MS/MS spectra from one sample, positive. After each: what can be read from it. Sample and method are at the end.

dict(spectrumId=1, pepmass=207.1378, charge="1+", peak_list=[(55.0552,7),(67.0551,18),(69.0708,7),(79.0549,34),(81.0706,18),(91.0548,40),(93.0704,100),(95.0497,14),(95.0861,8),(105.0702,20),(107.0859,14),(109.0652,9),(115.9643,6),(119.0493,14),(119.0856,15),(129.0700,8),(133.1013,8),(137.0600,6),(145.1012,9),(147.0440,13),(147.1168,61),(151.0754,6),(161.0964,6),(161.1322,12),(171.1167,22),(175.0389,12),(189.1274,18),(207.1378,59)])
Assigned ions: 147.1168 C11H15+, 93.0704 C7H9+. The ion is C13H19O2+. (p = 1.00). CE 27.5.

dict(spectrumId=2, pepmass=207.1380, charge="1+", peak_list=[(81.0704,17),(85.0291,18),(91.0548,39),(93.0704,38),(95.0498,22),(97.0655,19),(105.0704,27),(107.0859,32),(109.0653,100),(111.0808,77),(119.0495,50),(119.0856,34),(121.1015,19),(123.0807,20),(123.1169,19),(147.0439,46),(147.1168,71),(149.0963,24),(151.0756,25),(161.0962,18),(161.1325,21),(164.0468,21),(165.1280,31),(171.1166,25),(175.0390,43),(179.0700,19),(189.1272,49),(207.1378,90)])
Assigned ions: 111.0808 C7H11O+, 109.0653 C7H9O+. The ion is C13H19O2+. (p = 1.00). CE 27.5.

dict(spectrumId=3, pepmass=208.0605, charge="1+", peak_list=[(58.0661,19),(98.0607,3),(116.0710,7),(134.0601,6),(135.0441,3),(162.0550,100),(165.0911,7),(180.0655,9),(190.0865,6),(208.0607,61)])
Peaks explained: 180.0655 C9H10NO3+, 162.0550 C9H8NO2+, 134.0601 C8H8NO+. The ion is C10H10NO4+. (p = 1.00). CE 27.5.

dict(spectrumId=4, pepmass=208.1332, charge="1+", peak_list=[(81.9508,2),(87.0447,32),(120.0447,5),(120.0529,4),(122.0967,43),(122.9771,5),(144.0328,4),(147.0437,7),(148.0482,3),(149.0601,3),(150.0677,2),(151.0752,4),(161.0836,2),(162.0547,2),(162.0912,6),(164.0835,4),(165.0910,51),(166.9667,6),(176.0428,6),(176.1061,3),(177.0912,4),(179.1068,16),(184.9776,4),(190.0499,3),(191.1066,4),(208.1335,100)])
Fragments: 165.0910 C10H13O2+, 122.0967 C8H12N+, 87.0447 C4H7O2+. The ion is C12H18NO2+. (p = 1.00). CE 27.5.

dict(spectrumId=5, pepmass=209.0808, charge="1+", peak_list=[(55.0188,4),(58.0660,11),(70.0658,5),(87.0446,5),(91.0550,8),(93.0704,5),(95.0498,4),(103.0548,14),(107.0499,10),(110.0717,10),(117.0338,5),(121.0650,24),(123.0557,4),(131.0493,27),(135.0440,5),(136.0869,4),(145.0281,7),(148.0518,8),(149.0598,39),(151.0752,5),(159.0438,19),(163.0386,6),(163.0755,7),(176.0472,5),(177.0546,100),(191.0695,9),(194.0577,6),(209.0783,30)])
Main product ions: 177.0546 C10H9O3+, 149.0598 C9H9O2+, 131.0493 C9H7O+. The ion is C11H13O4+. (p = 1.00). CE 27.5.

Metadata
Source given for the study: Coptis chinensis
Mass spectrometer: Q Exactive
Project: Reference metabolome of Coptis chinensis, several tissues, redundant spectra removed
